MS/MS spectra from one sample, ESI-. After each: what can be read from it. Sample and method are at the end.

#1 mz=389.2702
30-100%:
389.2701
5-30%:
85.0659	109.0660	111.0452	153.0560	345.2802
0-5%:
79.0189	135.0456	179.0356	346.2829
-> Ion C24H37O4-, likely [M-H]- of C24H38O4; structure open. CE 27.5.
Chance of each structure for C24H38O4 [M-H]-: 0.20 CCCCCCCCCCCCCC1CC(=O)c2c(O)c(C)c(O)c(C)c2O1 (in silico); 0.04 CCCCCCC=CCCCCCCCC(=O)c1c(O)c(C)c(O)c(C)c1O (in silico); 0.76 other
Annotated peaks: 79.0189: C5H3O-; 85.0659: C5H9O-; 109.0660: C7H9O-; 111.0452: C6H7O2-; 135.0456: C8H7O2-; 153.0560: C8H9O3-; 179.0356: C9H7O4-; 345.2802: C23H37O2-; 389.2701: precursor

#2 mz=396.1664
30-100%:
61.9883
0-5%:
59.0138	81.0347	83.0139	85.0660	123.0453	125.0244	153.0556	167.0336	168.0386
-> Tentative composition C19H26NO8-. CE 27.5.
Annotated peaks: 83.0139: C4H3O2-; 153.0556: C8H9O3-

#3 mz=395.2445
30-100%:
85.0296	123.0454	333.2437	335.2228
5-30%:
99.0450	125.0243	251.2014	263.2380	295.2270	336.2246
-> The ion is C22H35O6-. CE 27.5.
Annotated peaks: 85.0296: C4H5O2-; 99.0450: C5H7O2-; 123.0454: C7H7O2-; 125.0243: C6H5O3-; 251.2014: C16H27O2-; 263.2380: C18H31O-; 333.2437: C21H33O3-; 335.2228: C20H31O4-

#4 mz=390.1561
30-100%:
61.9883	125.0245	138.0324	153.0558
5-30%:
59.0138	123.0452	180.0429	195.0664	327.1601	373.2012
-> Tentative composition C20H24NO7-. CE 27.5.
Annotated peaks: 59.0138: C2H3O2-; 123.0452: C7H7O2-; 125.0245: C6H5O3-; 138.0324: C7H6O3-•; 153.0558: C8H9O3-; 195.0664: C10H11O4-

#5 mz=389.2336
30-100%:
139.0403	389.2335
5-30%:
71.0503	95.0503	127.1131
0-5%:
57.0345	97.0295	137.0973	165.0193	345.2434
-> Ion C23H33O5-, likely [M-H]- of C23H34O5; structure open. CE 27.5.
Annotated peaks: 57.0345: C3H5O-; 71.0503: C4H7O-; 95.0503: C6H7O-; 97.0295: C5H5O2-; 127.1131: C8H15O-; 137.0973: C9H13O-; 139.0403: C7H7O3-; 165.0193: C8H5O4-; 345.2434: C22H33O3-; 389.2335: precursor

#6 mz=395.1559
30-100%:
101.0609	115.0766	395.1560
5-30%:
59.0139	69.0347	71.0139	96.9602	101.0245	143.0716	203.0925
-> The ion is C16H27O11-. CE 27.5.
Annotated peaks: 59.0139: C2H3O2-; 69.0347: C4H5O-; 71.0139: C3H3O2-; 101.0245: C4H5O3-; 101.0609: C5H9O2-; 115.0766: C6H11O2-; 143.0716: C7H11O3-; 203.0925: C9H15O5-; 395.1560: precursor

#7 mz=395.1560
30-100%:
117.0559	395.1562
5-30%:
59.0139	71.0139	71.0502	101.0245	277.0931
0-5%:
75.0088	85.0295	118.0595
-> The ion is C16H27O11-. CE 27.5.
Annotated peaks: 59.0139: C2H3O2-; 71.0139: C3H3O2-; 71.0502: C4H7O-; 75.0088: C2H3O3-; 85.0295: C4H5O2-; 101.0245: C4H5O3-; 117.0559: C5H9O3-; 277.0931: C11H17O8-; 395.1562: precursor

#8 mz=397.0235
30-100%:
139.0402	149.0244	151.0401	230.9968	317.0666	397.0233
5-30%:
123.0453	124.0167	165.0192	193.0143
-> The ion is C16H13O10S-. CE 27.5.
Annotated peaks: 123.0453: C7H7O2-; 124.0167: C6H4O3-•; 139.0402: C7H7O3-; 149.0244: C8H5O3-; 151.0401: C8H7O3-; 165.0192: C8H5O4-; 193.0143: C9H5O5-; 230.9968: C8H7O6S-; 317.0666: C16H13O7-; 397.0233: precursor

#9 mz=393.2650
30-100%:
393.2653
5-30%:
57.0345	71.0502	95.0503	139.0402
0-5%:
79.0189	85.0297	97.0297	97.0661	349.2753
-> Ion C23H37O5-, likely [M-H]- of C23H38O5; structure open. CE 27.5.
Annotated peaks: 57.0345: C3H5O-; 71.0502: C4H7O-; 79.0189: C5H3O-; 85.0297: C4H5O2-; 95.0503: C6H7O-; 97.0297: C5H5O2-; 97.0661: C6H9O-; 139.0402: C7H7O3-; 349.2753: C22H37O3-; 393.2653: precursor

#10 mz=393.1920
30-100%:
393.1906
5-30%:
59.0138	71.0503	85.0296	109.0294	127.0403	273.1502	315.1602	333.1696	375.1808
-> The ion is C21H29O7-. CE 27.5.
Annotated peaks: 59.0138: C2H3O2-; 71.0503: C4H7O-; 85.0296: C4H5O2-; 109.0294: C6H5O2-; 127.0403: C6H7O3-; 273.1502: C17H21O3-; 315.1602: C19H23O4-; 393.1906: precursor

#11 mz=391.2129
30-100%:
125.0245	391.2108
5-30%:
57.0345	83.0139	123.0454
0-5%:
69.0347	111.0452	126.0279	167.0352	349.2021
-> The ion is C22H31O6-. CE 27.5.
Annotated peaks: 57.0345: C3H5O-; 69.0347: C4H5O-; 83.0139: C4H3O2-; 111.0452: C6H7O2-; 123.0454: C7H7O2-; 125.0245: C6H5O3-; 167.0352: C8H7O4-; 349.2021: C20H29O5-; 391.2108: precursor

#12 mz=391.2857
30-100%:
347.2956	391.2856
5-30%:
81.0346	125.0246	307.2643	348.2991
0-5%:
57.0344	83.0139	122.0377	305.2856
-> Ion C24H39O4-, likely [M-H]- of C24H40O4; structure open. Likely class: Organooxygen compounds. CE 27.5.
Chance of each structure for C24H40O4 [M-H]-: 0.20 1-(2,4,6-trihydroxyphenyl)octadecan-1-one, CCCCCCCCCCCCCCCCCC(=O)c1c(O)cc(O)cc1O (in silico); 0.80 other
Annotated peaks: 81.0346: C5H5O-; 83.0139: C4H3O2-; 125.0246: C6H5O3-; 305.2856: C21H37O-; 307.2643: C20H35O2-; 347.2956: C23H39O2-; 391.2856: precursor

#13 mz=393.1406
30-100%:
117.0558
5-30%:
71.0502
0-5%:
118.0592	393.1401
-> Tentative composition C16H25O11-. CE 27.5.
Annotated peaks: 71.0502: C4H7O-; 117.0558: C5H9O3-; 393.1401: precursor

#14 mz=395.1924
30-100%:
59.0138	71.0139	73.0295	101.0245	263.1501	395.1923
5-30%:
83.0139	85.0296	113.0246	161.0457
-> The ion is C17H31O10-. Likely class: Fatty Acyls. CE 27.5.
Annotated peaks: 59.0138: C2H3O2-; 71.0139: C3H3O2-; 73.0295: C3H5O2-; 83.0139: C4H3O2-; 85.0296: C4H5O2-; 101.0245: C4H5O3-; 113.0246: C5H5O3-; 161.0457: C6H9O5-; 263.1501: C12H23O6-; 395.1923: precursor

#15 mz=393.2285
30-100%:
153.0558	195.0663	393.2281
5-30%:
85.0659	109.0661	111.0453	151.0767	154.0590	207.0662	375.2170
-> The ion is C22H33O6-. CE 27.5.
Annotated peaks: 85.0659: C5H9O-; 109.0661: C7H9O-; 111.0453: C6H7O2-; 151.0767: C9H11O2-; 153.0558: C8H9O3-; 195.0663: C10H11O4-; 207.0662: C11H11O4-; 393.2281: precursor

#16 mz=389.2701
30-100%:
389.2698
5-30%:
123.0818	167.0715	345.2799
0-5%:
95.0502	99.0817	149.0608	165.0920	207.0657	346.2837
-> Ion C24H37O4-, likely [M-H]- of C24H38O4; structure open. CE 27.5.
Annotated peaks: 95.0502: C6H7O-; 99.0817: C6H11O-; 123.0818: C8H11O-; 149.0608: C9H9O2-; 165.0920: C10H13O2-; 167.0715: C9H11O3-; 345.2799: C23H37O2-; 389.2698: precursor

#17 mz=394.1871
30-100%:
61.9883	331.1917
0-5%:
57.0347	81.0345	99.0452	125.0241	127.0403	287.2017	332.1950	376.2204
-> Tentative composition C20H28NO7-. CE 27.5.
Annotated peaks: 287.2017: C19H27O2-

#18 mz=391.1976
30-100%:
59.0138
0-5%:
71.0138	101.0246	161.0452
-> The ion is C18H31O9-. Likely class: Fatty Acyls. CE 27.5.
Annotated peaks: 59.0138: C2H3O2-

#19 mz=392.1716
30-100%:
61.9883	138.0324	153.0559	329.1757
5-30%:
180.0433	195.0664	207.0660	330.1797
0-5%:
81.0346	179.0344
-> Tentative composition C20H26NO7-. CE 27.5.
Annotated peaks: 81.0346: C5H5O-; 138.0324: C7H6O3-•; 153.0559: C8H9O3-; 179.0344: C9H7O4-; 180.0433: C9H8O4-•; 195.0664: C10H11O4-; 207.0660: C11H11O4-

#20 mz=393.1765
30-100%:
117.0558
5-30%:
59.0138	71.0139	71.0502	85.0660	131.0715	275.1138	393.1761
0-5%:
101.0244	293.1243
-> Tentative composition C17H29O10-. CE 27.5.
Annotated peaks: 59.0138: C2H3O2-; 71.0139: C3H3O2-; 71.0502: C4H7O-; 85.0660: C5H9O-; 117.0558: C5H9O3-; 131.0715: C6H11O3-; 275.1138: C12H19O7-; 393.1761: precursor

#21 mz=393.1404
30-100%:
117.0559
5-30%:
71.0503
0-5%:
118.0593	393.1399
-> Tentative composition C16H25O11-. CE 27.5.
Annotated peaks: 71.0503: C4H7O-; 117.0559: C5H9O3-; 393.1399: precursor

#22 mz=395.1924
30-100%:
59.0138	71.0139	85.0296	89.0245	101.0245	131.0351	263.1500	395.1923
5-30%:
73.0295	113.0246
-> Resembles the [M-H]- spectrum of 1-Octen-3-yl primeveroside (C=CC(CCCCC)OC1OC(COC2OCC(O)C(O)C2O)C(O)C(O)C1O, m/z 421.2079); the precursor differs by -C2H2. That gives C17H32O10 ([M-H]-). Probably C2H2 fewer; the site is not known. Treat the relationship as a lead only. CE 27.5.
Annotated peaks: 59.0138: C2H3O2-; 71.0139: C3H3O2-; 73.0295: C3H5O2-; 85.0296: C4H5O2-; 89.0245: C3H5O3-; 101.0245: C4H5O3-; 113.0246: C5H5O3-; 131.0351: C5H7O4-; 263.1500: C12H23O6-; 395.1923: precursor

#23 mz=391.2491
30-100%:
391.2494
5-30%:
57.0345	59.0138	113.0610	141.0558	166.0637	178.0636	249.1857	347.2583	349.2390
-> The ion is C23H35O5-. CE 27.5.
Annotated peaks: 57.0345: C3H5O-; 59.0138: C2H3O2-; 113.0610: C6H9O2-; 141.0558: C7H9O3-; 166.0637: C9H10O3-•; 178.0636: C10H10O3-•; 249.1857: C16H25O2-; 349.2390: C21H33O4-; 391.2494: precursor

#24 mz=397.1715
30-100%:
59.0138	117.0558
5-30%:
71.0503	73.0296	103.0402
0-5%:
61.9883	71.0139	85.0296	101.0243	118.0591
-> The ion is C16H29O11-. CE 27.5.
Annotated peaks: 59.0138: C2H3O2-; 71.0503: C4H7O-; 73.0296: C3H5O2-; 103.0402: C4H7O3-; 117.0558: C5H9O3-

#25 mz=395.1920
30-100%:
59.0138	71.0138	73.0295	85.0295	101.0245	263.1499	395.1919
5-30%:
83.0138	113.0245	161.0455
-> Ion C17H31O10-, likely [M-H]- of C17H32O10; structure open. Likely class: Fatty Acyls. CE 27.5.
Annotated peaks: 59.0138: C2H3O2-; 71.0138: C3H3O2-; 73.0295: C3H5O2-; 83.0138: C4H3O2-; 85.0295: C4H5O2-; 101.0245: C4H5O3-; 113.0245: C5H5O3-; 161.0455: C6H9O5-; 263.1499: C12H23O6-; 395.1919: precursor

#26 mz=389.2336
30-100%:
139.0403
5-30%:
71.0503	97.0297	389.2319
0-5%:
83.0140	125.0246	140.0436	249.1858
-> Ion C23H33O5-, likely [M-H]- of C23H34O5; structure open. CE 27.5.
Annotated peaks: 71.0503: C4H7O-; 97.0297: C5H5O2-; 125.0246: C6H5O3-; 139.0403: C7H7O3-; 249.1858: C16H25O2-; 389.2319: precursor

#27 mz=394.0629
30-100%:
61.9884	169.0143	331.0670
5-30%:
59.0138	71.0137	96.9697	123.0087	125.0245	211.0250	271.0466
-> Level 4: C13H16NO13-. CE 27.5.
Annotated peaks: 59.0138: C2H3O2-; 71.0137: C3H3O2-; 125.0245: C6H5O3-; 169.0143: C7H5O5-; 211.0250: C9H7O6-; 271.0466: C11H11O8-

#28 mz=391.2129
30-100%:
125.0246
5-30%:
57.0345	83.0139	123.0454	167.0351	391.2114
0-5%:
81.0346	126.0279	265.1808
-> The ion is C22H31O6-. CE 27.5.
Annotated peaks: 57.0345: C3H5O-; 81.0346: C5H5O-; 83.0139: C4H3O2-; 123.0454: C7H7O2-; 125.0246: C6H5O3-; 167.0351: C8H7O4-; 391.2114: precursor

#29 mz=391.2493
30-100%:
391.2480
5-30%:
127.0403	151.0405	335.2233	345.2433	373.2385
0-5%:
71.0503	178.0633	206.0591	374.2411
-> The ion is C23H35O5-. CE 27.5.
Annotated peaks: 71.0503: C4H7O-; 127.0403: C6H7O3-; 151.0405: C8H7O3-; 178.0633: C10H10O3-•; 206.0591: C11H10O4-•; 335.2233: C20H31O4-; 345.2433: C22H33O3-; 373.2385: C23H33O4-; 391.2480: precursor

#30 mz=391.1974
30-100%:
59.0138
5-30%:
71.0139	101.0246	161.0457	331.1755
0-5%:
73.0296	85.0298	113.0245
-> The ion is C18H31O9-. Likely class: Fatty Acyls. CE 27.5.
Annotated peaks: 59.0138: C2H3O2-; 71.0139: C3H3O2-; 101.0246: C4H5O3-; 161.0457: C6H9O5-

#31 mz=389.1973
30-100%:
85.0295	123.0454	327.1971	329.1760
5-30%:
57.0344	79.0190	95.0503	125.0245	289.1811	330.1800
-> The ion is C22H29O6-. CE 27.5.
Annotated peaks: 57.0344: C3H5O-; 79.0190: C5H3O-; 85.0295: C4H5O2-; 95.0503: C6H7O-; 123.0454: C7H7O2-; 125.0245: C6H5O3-; 289.1811: C18H25O3-; 327.1971: C21H27O3-; 329.1760: C20H25O4-

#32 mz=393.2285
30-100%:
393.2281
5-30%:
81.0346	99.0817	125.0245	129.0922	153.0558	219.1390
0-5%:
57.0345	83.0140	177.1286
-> The ion is C22H33O6-. CE 27.5.
Annotated peaks: 57.0345: C3H5O-; 81.0346: C5H5O-; 83.0140: C4H3O2-; 99.0817: C6H11O-; 125.0245: C6H5O3-; 129.0922: C7H13O2-; 153.0558: C8H9O3-; 177.1286: C12H17O-; 219.1390: C14H19O2-; 393.2281: precursor

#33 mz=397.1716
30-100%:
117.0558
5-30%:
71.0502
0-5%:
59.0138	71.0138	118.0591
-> The ion is C16H29O11-. CE 27.5.
Annotated peaks: 71.0502: C4H7O-; 117.0558: C5H9O3-

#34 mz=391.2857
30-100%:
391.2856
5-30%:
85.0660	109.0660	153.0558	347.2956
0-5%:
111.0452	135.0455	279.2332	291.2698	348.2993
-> Ion C24H39O4-, likely [M-H]- of C24H40O4; structure open. CE 27.5.
Chance of each structure for C24H40O4 [M-H]-: 0.21 CCCCCCCCCCCCCCCC(=O)c1c(O)c(C)c(O)c(C)c1O (in silico); 0.05 Alkylpyrone-393, Cc1c(O)cc(C(C)C(=O)CCCCCCCCCCCCC(C)C)oc1=O; 0.74 other
Annotated peaks: 85.0660: C5H9O-; 109.0660: C7H9O-; 111.0452: C6H7O2-; 135.0455: C8H7O2-; 153.0558: C8H9O3-; 279.2332: C18H31O2-; 291.2698: C20H35O-; 347.2956: C23H39O2-; 391.2856: precursor

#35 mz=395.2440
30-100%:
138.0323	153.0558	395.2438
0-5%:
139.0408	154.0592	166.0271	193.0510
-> Tentative composition C22H35O6-. CE 27.5.
Annotated peaks: 138.0323: C7H6O3-•; 153.0558: C8H9O3-; 395.2438: precursor

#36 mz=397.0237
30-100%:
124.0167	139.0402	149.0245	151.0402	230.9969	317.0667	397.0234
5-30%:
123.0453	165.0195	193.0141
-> The ion is C16H13O10S-. Likely class: Flavonoids. CE 27.5.
Annotated peaks: 123.0453: C7H7O2-; 124.0167: C6H4O3-•; 139.0402: C7H7O3-; 149.0245: C8H5O3-; 151.0402: C8H7O3-; 165.0195: C8H5O4-; 193.0141: C9H5O5-; 230.9969: C8H7O6S-; 317.0667: C16H13O7-; 397.0234: precursor

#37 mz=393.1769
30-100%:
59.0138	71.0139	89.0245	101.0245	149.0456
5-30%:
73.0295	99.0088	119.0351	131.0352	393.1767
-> The ion is C17H29O10-. CE 27.5.
Annotated peaks: 59.0138: C2H3O2-; 71.0139: C3H3O2-; 73.0295: C3H5O2-; 89.0245: C3H5O3-; 99.0088: C4H3O3-; 101.0245: C4H5O3-; 119.0351: C4H7O4-; 131.0352: C5H7O4-; 149.0456: C5H9O5-; 393.1767: precursor

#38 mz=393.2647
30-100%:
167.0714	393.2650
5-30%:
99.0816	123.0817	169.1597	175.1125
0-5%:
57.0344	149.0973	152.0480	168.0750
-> Ion C23H37O5-, likely [M-H]- of C23H38O5; structure open. CE 27.5.
Annotated peaks: 57.0344: C3H5O-; 99.0816: C6H11O-; 123.0817: C8H11O-; 149.0973: C10H13O-; 167.0714: C9H11O3-; 169.1597: C11H21O-; 175.1125: C12H15O-; 393.2650: precursor

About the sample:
Organism listed for the study: Syzygium hancei
Instrument: Q Exactive
Project: Reference metabolome of Syzygium hancei, several tissues, redundant spectra removed
